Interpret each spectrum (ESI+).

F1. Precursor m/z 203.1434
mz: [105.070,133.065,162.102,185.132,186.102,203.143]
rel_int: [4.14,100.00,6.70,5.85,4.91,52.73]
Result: Ion formula C14H19O+; adduct and structure open. Estimated probability 0.97. Retention 9.9 min.
Peaks: m/z 203.143 precursor; m/z 185.132 C14H17+ (H2O lost); m/z 133.065 C9H9O+ (C5H10 lost); m/z 105.070 C8H9+ (C6H10O lost)

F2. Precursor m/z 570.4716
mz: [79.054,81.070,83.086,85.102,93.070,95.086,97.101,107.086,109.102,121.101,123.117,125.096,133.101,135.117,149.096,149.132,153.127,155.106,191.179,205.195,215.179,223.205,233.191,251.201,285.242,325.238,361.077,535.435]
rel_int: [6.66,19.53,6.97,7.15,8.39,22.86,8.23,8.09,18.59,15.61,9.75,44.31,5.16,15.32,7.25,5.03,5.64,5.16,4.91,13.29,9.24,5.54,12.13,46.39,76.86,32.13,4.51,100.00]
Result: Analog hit: DG 30:1 | [M+NH4]+ | delta +13.9793 | +O -H2. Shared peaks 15, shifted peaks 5. That gives C33H60O6 ([M+NH4]+). Treat the relationship as a lead only. Retention 10.0 min.
Peaks: m/z 535.435 C33H59O5+ (H2O + NH3 lost); m/z 325.238 C19H33O4+; m/z 285.242 C17H33O3+; m/z 251.201 C16H27O2+; m/z 233.191 C16H25O+; m/z 191.179 C14H23+; m/z 149.132 C11H17+; m/z 149.096 C10H13O+; m/z 135.117 C10H15+; m/z 125.096 C8H13O+; m/z 123.117 C9H15+; m/z 121.101 C9H13+; m/z 109.102 C8H13+; m/z 107.086 C8H11+; m/z 97.101 C7H13+; m/z 95.086 C7H11+; m/z 93.070 C7H9+; m/z 85.102 C6H13+; m/z 83.086 C6H11+; m/z 81.070 C6H9+; m/z 79.054 C6H7+

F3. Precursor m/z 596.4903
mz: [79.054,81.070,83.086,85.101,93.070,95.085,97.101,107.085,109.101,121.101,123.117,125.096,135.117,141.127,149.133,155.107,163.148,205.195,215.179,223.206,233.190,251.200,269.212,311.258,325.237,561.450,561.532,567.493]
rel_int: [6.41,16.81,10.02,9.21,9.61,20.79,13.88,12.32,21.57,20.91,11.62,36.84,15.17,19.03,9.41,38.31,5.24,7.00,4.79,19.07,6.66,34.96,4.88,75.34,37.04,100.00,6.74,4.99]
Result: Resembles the [M+NH4]+ spectrum of DG 31:2 (m/z 568.4936); the precursor differs by +CO. 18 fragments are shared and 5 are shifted. That gives C35H62O6 ([M+NH4]+). The link is tentative. Retention 10.0 min.
Peaks: m/z 325.237 C19H33O4+; m/z 311.258 C19H35O3+; m/z 269.212 C16H29O3+; m/z 251.200 C16H27O2+; m/z 233.190 C16H25O+; m/z 223.206 C15H27O+; m/z 205.195 C15H25+; m/z 163.148 C12H19+; m/z 155.107 C9H15O2+; m/z 149.133 C11H17+; m/z 141.127 C9H17O+; m/z 135.117 C10H15+; m/z 125.096 C8H13O+; m/z 123.117 C9H15+; m/z 121.101 C9H13+; m/z 109.101 C8H13+; m/z 107.085 C8H11+; m/z 97.101 C7H13+; m/z 95.085 C7H11+; m/z 93.070 C7H9+; m/z 85.101 C6H13+; m/z 83.086 C6H11+; m/z 81.070 C6H9+; m/z 79.054 C6H7+

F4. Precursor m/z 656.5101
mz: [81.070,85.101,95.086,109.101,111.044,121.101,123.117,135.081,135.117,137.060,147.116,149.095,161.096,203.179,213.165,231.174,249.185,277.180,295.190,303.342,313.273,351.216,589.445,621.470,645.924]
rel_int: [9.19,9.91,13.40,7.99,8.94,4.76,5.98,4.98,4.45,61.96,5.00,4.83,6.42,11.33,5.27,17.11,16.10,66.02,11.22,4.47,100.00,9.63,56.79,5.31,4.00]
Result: Ion C37H70NO8+, likely [M+NH4]+ of C37H66O8; structure open. Estimated probability 0.98. Retention 10.1 min.
Peaks: m/z 621.470 C37H65O7+ (H2O + NH3 lost); m/z 589.445 C36H61O6+ (CH9NO2 lost); m/z 351.216 C20H31O5+; m/z 313.273 C19H37O3+; m/z 295.190 C17H27O4+; m/z 277.180 C17H25O3+; m/z 249.185 C16H25O2+; m/z 231.174 C16H23O+; m/z 203.179 C15H23+; m/z 161.096 C11H13O+; m/z 149.095 C10H13O+; m/z 147.116 C11H15+; m/z 137.060 C8H9O2+; m/z 135.117 C10H15+; m/z 135.081 C9H11O+; m/z 123.117 C9H15+; m/z 121.101 C9H13+; m/z 111.044 C6H7O2+; m/z 109.101 C8H13+; m/z 95.086 C7H11+; m/z 85.101 C6H13+; m/z 81.070 C6H9+

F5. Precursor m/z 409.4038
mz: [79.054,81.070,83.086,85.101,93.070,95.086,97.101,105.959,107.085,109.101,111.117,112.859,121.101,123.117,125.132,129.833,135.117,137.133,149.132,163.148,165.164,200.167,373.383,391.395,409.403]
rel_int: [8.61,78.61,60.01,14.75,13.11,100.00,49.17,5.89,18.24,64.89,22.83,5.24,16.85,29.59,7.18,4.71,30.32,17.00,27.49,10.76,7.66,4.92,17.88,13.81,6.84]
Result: Ion C27H53O2+, likely [M+H]+ of C27H52O2; structure open. Estimated probability 0.90. Retention 10.3 min.
Peaks: m/z 409.403 precursor; m/z 391.395 C27H51O+ (H2O lost); m/z 373.383 C27H49+ (2 H2O lost); m/z 165.164 C12H21+; m/z 163.148 C12H19+; m/z 149.132 C11H17+; m/z 137.133 C10H17+; m/z 135.117 C10H15+; m/z 125.132 C9H17+; m/z 123.117 C9H15+; m/z 121.101 C9H13+; m/z 111.117 C8H15+; m/z 109.101 C8H13+; m/z 107.085 C8H11+; m/z 97.101 C7H13+; m/z 95.086 C7H11+; m/z 93.070 C7H9+; m/z 85.101 C6H13+; m/z 83.086 C6H11+; m/z 81.070 C6H9+; m/z 79.054 C6H7+

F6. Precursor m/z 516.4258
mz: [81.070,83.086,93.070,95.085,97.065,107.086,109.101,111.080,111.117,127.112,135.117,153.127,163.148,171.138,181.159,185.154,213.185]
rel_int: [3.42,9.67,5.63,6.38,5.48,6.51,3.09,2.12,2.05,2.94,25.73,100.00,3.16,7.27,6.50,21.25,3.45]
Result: Ion C29H58NO6+, likely [M+NH4]+ of C29H54O6; structure open. Estimated probability 0.99. Retention 10.4 min.
Peaks: m/z 185.154 C11H21O2+; m/z 181.159 C12H21O+; m/z 171.138 C10H19O2+; m/z 153.127 C10H17O+; m/z 135.117 C10H15+; m/z 107.086 C8H11+; m/z 97.065 C6H9O+; m/z 95.085 C7H11+; m/z 93.070 C7H9+; m/z 83.086 C6H11+

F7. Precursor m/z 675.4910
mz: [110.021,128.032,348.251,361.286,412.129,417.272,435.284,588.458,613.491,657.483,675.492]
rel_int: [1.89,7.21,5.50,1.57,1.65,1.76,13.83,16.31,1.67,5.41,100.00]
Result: Ion C37H68N2NaO7+, likely [M+Na]+ of C37H68N2O7; structure open. Class: Carboxylic acids and derivatives. Estimated probability 0.98. Retention 10.4 min.
Candidates for C37H68N2O7 [M+Na]+, with the chance of each: 48% CC(C)CCCCCCCC=CCCC(=O)OC(CCCCCCCCCCCC(C)C)CC(=O)NCC(=O)NC(CO)C(=O)O; 12% CCCCCC=CCCCCCCCC(=O)OC(CCCCCCCC)CCCCCCCC(=O)NCC(=O)NC(CO)C(=O)O; 40% other
Peaks: m/z 675.492 precursor; m/z 657.483 C37H66N2NaO6+ (H2O lost); m/z 613.491 C36H66N2NaO4+ (CH2O3 lost); m/z 588.458 C34H63NNaO5+ (C3H5NO2 lost); m/z 417.272 C22H38N2NaO4+; m/z 128.032 C3H7NNaO3+; m/z 110.021 C3H5NNaO2+

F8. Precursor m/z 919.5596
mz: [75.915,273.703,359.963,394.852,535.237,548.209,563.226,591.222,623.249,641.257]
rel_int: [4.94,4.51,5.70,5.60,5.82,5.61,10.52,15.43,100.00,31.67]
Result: Ion C55H75N4O8+, likely [M+H]+ of C55H74N4O8; structure open. Class: Tetrapyrroles and derivatives. Estimated probability 0.90. Retention 10.5 min.
Peaks: m/z 641.257 C35H37N4O8+; m/z 623.249 C35H35N4O7+; m/z 591.222 C34H31N4O6+; m/z 548.209 C34H30NO6+

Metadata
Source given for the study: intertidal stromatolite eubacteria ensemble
MS platform: Q Exactive
Preparation in this study: Dried or wet substrate cores extracted with 100% methanol; reverse-phase C18 LC-MS/MS on Q Exactive, positive ESI.
Setting: Middle of pool
Method: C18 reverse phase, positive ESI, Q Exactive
Core depth: bottom
Time: day 2
Material: stromatolite substrate core
Extract: methanol (100%)
Title: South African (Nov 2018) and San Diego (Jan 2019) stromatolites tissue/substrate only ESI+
